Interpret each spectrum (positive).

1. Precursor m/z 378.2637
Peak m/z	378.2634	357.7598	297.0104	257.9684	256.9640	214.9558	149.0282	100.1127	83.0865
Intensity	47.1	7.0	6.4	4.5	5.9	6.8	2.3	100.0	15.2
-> Ion C22H36NO4+, likely [M+H]+ of C22H35NO4; structure open. Class: Benzene and substituted derivatives. Confidence 0.92. It comes off at 5.3 min.
Annotated peaks: 83.0865 C6H11+ | 100.1127 C6H14N+ | 378.2634 precursor

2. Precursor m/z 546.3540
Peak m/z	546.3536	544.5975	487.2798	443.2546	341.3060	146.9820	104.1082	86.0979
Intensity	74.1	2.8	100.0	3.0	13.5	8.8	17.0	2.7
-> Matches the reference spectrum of LPC 18:0: C26H54NO7P, ion [M+Na]+. The spectrum gives chain length, not branching or attachment site. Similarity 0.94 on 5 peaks. It comes off at 2.5 min.
Annotated peaks: 104.1082 C5H14NO+ | 146.9820 C2H5NaO4P+ | 341.3060 C21H41O3+ | 443.2546 C21H41NaO6P+ | 487.2798 C23H45NaO7P+ | 546.3536 precursor

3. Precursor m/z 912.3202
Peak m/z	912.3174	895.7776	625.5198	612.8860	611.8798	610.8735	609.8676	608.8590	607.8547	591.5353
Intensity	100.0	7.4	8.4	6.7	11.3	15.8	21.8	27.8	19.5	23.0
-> Unknown. It comes off at 10.5 min.

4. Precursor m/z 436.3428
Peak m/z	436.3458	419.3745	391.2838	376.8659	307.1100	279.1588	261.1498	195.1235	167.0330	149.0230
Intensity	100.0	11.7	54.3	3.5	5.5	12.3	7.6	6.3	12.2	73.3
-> Ion C26H46NO4+, likely [M+NH4]+ of C26H42O4; structure open. Confidence 0.92. It comes off at 3.6 min.
Annotated peaks: 149.0230 C8H5O3+ | 167.0330 C8H7O4+ | 279.1588 C16H23O4+ | 391.2838 C24H39O4+ | 436.3458 precursor

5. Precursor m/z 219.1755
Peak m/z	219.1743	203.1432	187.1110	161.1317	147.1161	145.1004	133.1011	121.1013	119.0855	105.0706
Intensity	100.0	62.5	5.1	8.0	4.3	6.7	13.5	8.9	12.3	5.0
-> The ion is C15H23O+. Confidence 1.00. It comes off at 5.6 min.
Annotated peaks: 105.0706 C8H9+ | 119.0855 C9H11+ | 121.1013 C9H13+ | 133.1011 C10H13+ | 145.1004 C11H13+ | 147.1161 C11H15+ | 161.1317 C12H17+ | 203.1432 C14H19O+ | 219.1743 precursor

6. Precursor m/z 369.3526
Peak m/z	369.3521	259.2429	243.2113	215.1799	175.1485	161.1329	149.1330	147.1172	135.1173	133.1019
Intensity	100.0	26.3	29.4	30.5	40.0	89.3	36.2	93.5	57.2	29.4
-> The ion is C27H45+. Confidence 1.00. It comes off at 10.7 min.
Annotated peaks: 133.1019 C10H13+ | 135.1173 C10H15+ | 147.1172 C11H15+ | 149.1330 C11H17+ | 161.1329 C12H17+ | 175.1485 C13H19+ | 215.1799 C16H23+ | 243.2113 C18H27+ | 259.2429 C19H31+ | 369.3521 precursor

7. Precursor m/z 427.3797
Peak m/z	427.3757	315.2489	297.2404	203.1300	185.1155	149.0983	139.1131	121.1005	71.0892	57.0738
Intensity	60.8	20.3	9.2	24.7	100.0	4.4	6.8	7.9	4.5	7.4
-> Ion C26H51O4+, likely [M+H]+ of C26H50O4; structure open. Class: Fatty Acyls. Confidence 0.99. It comes off at 5.8 min.
Possible structures for C26H50O4 [M+H]+ (probability): Dioctyl sebacate, CCCCCCCCOC(=O)CCCCCCCCC(=O)OCCCCCCCC: 0.30 | bis (2ethylhexyl) sebacate, CCCCC(CC)COC(=O)CCCCCCCCC(=O)OCC(CC)CCCC: 0.14 | bis(6-methylheptyl) decanedioate, CC(C)CCCCCOC(=O)CCCCCCCCC(=O)OCCCCCC(C)C: 0.04 | none of these: 0.52
Annotated peaks: 121.1005 C9H13+ | 139.1131 C9H15O+ | 185.1155 C10H17O3+ | 297.2404 C18H33O3+ | 427.3757 precursor

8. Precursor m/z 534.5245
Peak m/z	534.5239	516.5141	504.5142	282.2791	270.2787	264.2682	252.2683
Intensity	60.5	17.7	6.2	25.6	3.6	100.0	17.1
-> The ion is C35H68NO2+. Class: Sphingolipids. Confidence 1.00. It comes off at 7.1 min.
Annotated peaks: 252.2683 C17H34N+ | 264.2682 C18H34N+ | 282.2791 C18H36NO+ | 504.5142 C34H66NO+ | 516.5141 C35H66NO+ | 534.5239 precursor

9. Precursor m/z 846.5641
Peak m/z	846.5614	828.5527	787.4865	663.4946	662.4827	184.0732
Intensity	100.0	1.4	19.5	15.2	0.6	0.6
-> Lipid PC 38:5;O (C46H82NO9P, [M+Na]+); chains and positions are not fixed. Confidence 0.93. It comes off at 4.5 min.
Annotated peaks: 787.4865 C43H73NaO9P+ | 828.5527 C46H80NNaO8P+ | 846.5614 precursor

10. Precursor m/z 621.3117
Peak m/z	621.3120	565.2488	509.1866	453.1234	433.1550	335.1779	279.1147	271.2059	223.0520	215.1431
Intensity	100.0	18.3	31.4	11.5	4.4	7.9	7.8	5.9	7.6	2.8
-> Ion C33H51O7P2+, likely [M+H]+ of C33H50O7P2; structure open. Class: Benzene and substituted derivatives. Confidence 0.95. It comes off at 4.6 min.
Possible structures for C33H50O7P2 [M+H]+ (probability): CC(C)(C)c1ccc(OP2OCC3(CO2)COP(=O)(Oc2ccc(C(C)(C)C)cc2C(C)(C)C)OC3)c(C(C)(C)C)c1: 0.30 | CC(C)(C)c1ccc(OP2(=O)OCC3(CO2)COP(=O)(c2ccc(C(C)(C)C)cc2C(C)(C)C)OC3)c(C(C)(C)C)c1 (in silico): 0.04 | none of these: 0.66
Annotated peaks: 215.1431 C15H19O+ | 223.0520 C11H12O3P+ | 271.2059 C19H27O+ | 433.1550 C19H31O7P2+ | 453.1234 C21H27O7P2+ | 509.1866 C25H35O7P2+ | 565.2488 C29H43O7P2+ | 621.3120 precursor

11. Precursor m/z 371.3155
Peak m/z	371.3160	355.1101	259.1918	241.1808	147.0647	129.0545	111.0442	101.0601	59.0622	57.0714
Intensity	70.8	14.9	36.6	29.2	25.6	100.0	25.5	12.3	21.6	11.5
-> Ion C22H43O4+, likely [M+H]+ of C22H42O4; structure open. Class: Fatty Acyls. Confidence 0.95. It comes off at 3.6 min.
Possible structures for C22H42O4 [M+H]+ (probability): Di(2-ethylhexyl) adipate, CCCCC(CC)COC(=O)CCCCC(=O)OCC(CC)CCCC: 0.30 | Dioctyl adipate, CCCCCCCCOC(=O)CCCCC(=O)OCCCCCCCC: 0.12 | bis(6-methylheptyl) hexanedioate, CC(C)CCCCCOC(=O)CCCCC(=O)OCCCCCC(C)C: 0.04 | none of these: 0.54
Annotated peaks: 57.0714 C4H9+ | 101.0601 C5H9O2+ | 111.0442 C6H7O2+ | 129.0545 C6H9O3+ | 147.0647 C6H11O4+ | 241.1808 C14H25O3+ | 259.1918 C14H27O4+ | 371.3160 precursor

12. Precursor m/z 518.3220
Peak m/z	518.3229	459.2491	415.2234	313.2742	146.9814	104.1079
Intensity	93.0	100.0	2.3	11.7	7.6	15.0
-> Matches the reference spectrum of LPC 16:0: C24H50NO7P, ion [M+Na]+. The spectrum gives chain length, not branching or attachment site. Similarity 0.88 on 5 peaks. It comes off at 1.7 min.
Annotated peaks: 104.1079 C5H14NO+ | 146.9814 C2H5NaO4P+ | 313.2742 C19H37O3+ | 459.2491 C21H41NaO7P+ | 518.3229 precursor

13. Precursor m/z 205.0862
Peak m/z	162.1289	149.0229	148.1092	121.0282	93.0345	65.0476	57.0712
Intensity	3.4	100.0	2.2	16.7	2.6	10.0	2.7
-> The ion is C12H13O3+. Confidence 1.00. It comes off at 5.3 min.
Annotated peaks: 121.0282 C7H5O2+ | 149.0229 C8H5O3+

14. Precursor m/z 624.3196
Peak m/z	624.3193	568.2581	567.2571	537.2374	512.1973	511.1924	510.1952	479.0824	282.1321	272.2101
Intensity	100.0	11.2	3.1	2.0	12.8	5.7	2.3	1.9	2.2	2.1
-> Best formula C34H38FN9O2 as [M+H]+; not identified further. It comes off at 4.9 min.
Annotated peaks: 512.1973 C26H23FN9O2+ | 537.2374 C31H30FN6O2+ | 567.2571 C31H32FN8O2+ | 568.2581 C30H31FN9O2+ | 624.3193 precursor

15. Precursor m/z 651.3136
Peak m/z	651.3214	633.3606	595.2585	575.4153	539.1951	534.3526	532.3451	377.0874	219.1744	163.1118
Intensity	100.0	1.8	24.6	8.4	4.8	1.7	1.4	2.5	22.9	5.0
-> No confident match or formula. It comes off at 2.0 min.

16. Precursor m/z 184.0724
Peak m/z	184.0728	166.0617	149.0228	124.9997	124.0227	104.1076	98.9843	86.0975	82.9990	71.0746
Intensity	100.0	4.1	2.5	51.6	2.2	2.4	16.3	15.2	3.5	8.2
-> The ion is C5H15NO4P+. Confidence 1.00. It comes off at 8.2 min.
Annotated peaks: 86.0975 C5H12N+ | 98.9843 H4O4P+ | 104.1076 C5H14NO+ | 124.9997 C2H6O4P+ | 166.0617 C5H13NO3P+ | 184.0728 precursor

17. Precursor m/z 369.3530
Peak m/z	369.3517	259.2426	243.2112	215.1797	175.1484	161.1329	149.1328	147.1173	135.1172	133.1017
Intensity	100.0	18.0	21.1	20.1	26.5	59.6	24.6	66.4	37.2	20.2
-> The ion is C27H45+. Confidence 1.00. It comes off at 9.2 min.
Annotated peaks: 133.1017 C10H13+ | 135.1172 C10H15+ | 147.1173 C11H15+ | 149.1328 C11H17+ | 161.1329 C12H17+ | 175.1484 C13H19+ | 215.1797 C16H23+ | 243.2112 C18H27+ | 259.2426 C19H31+ | 369.3517 precursor

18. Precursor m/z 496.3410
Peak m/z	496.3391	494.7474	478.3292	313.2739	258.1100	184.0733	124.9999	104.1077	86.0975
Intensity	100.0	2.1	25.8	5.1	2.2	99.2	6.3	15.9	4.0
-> [M+H]+ of LPC 16:0, C24H50NO7P (rule-based lipid annotation). It comes off at 1.6 min.
Annotated peaks: 104.1077 C5H14NO+ | 124.9999 C2H6O4P+ | 184.0733 C5H15NO4P+ | 313.2739 C19H37O3+ | 478.3292 C24H49NO6P+ | 496.3391 precursor

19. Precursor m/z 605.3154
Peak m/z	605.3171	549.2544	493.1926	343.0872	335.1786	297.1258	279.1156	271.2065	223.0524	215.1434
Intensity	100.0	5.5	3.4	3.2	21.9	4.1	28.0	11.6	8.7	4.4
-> Tentative: Bis (2,4-di-tert-butylphenyl) pentaerythritol diphosphite (C33H50O6P2, [M+H]+), CC(C)(C)c1ccc(OP2OCC3(CO2)COP(Oc2ccc(C(C)(C)C)cc2C(C)(C)C)OC3)c(C(C)(C)C)c1, or a close isomer. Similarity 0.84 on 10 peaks. It comes off at 7.4 min.
Annotated peaks: 215.1434 C15H19O+ | 271.2065 C19H27O+ | 335.1786 C19H28O3P+ | 605.3171 precursor

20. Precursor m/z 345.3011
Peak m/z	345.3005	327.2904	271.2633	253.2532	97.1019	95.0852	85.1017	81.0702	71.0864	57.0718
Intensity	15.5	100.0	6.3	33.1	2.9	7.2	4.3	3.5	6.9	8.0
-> The ion is C20H41O4+. Class: Glycerolipids. Confidence 1.00. It comes off at 3.1 min.
Annotated peaks: 71.0864 C5H11+ | 85.1017 C6H13+ | 95.0852 C7H11+ | 253.2532 C17H33O+ | 271.2633 C17H35O2+ | 327.2904 C20H39O3+ | 345.3005 precursor

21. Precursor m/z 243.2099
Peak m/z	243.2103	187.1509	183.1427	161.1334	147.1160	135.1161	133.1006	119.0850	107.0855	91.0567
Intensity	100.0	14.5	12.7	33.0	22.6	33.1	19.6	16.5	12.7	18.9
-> The ion is C18H27+. Confidence 0.99. It comes off at 9.1 min.
Annotated peaks: 107.0855 C8H11+ | 119.0850 C9H11+ | 133.1006 C10H13+ | 135.1161 C10H15+ | 147.1160 C11H15+ | 161.1334 C12H17+ | 243.2103 precursor

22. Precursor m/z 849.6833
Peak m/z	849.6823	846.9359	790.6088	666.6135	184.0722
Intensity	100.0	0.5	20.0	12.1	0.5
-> Lipid SM 43:2;O2 (C48H95N2O6P, [M+Na]+); chains and positions are not fixed. Confidence 0.99. It comes off at 8.3 min.
Annotated peaks: 790.6088 C45H86NNaO6P+ | 849.6823 precursor

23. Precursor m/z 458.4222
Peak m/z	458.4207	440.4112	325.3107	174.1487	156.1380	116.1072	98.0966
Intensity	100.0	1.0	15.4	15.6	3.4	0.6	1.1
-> Ion C27H56NO4+, likely [M+H]+ of C27H55NO4; structure open. Confidence 0.94. It comes off at 5.1 min.
Possible structures for C27H55NO4 [M+H]+ (probability): CCCCCCCCCCCCCCCCCC(=O)OC(C)CN(CC(C)O)CC(C)O (in silico): 0.10 | none of these: 0.90
Annotated peaks: 98.0966 C6H12N+ | 116.1072 C6H14NO+ | 156.1380 C9H18NO+ | 174.1487 C9H20NO2+ | 325.3107 C21H41O2+ | 440.4112 C27H54NO3+ | 458.4207 precursor

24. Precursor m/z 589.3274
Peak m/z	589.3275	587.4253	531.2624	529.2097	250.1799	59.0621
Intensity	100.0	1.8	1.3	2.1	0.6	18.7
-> Not annotated. It comes off at 3.6 min.

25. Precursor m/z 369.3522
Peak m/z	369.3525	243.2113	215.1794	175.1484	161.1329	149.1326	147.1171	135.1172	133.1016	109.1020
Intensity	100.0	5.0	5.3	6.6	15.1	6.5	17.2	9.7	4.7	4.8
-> The ion is C27H45+. Confidence 1.00. It comes off at 10.3 min.
Annotated peaks: 109.1020 C8H13+ | 133.1016 C10H13+ | 135.1172 C10H15+ | 147.1171 C11H15+ | 149.1326 C11H17+ | 161.1329 C12H17+ | 175.1484 C13H19+ | 215.1794 C16H23+ | 243.2113 C18H27+ | 369.3525 precursor

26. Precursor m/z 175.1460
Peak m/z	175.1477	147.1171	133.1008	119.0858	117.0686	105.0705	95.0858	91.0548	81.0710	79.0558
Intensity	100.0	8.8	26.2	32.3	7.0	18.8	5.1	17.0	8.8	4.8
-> The ion is C13H19+. Confidence 1.00. It comes off at 10.7 min.
Annotated peaks: 79.0558 C6H7+ | 81.0710 C6H9+ | 91.0548 C7H7+ | 95.0858 C7H11+ | 105.0705 C8H9+ | 117.0686 C9H9+ | 119.0858 C9H11+ | 133.1008 C10H13+ | 147.1171 C11H15+ | 175.1477 precursor

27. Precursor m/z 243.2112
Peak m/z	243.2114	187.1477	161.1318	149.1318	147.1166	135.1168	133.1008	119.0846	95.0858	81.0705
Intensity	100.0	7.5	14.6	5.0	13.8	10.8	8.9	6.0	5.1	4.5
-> The ion is C18H27+. Confidence 1.00. It comes off at 10.7 min.
Annotated peaks: 81.0705 C6H9+ | 95.0858 C7H11+ | 119.0846 C9H11+ | 133.1008 C10H13+ | 135.1168 C10H15+ | 147.1166 C11H15+ | 149.1318 C11H17+ | 161.1318 C12H17+ | 187.1477 C14H19+ | 243.2114 precursor

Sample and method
Source: Ovis aries
Material: plasma
Treatment: gestational BPA
Dose: high
Title: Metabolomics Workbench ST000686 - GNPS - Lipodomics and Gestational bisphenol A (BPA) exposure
Keywords: Metabolomics Workbench, ST000686, MS analysis
Accession: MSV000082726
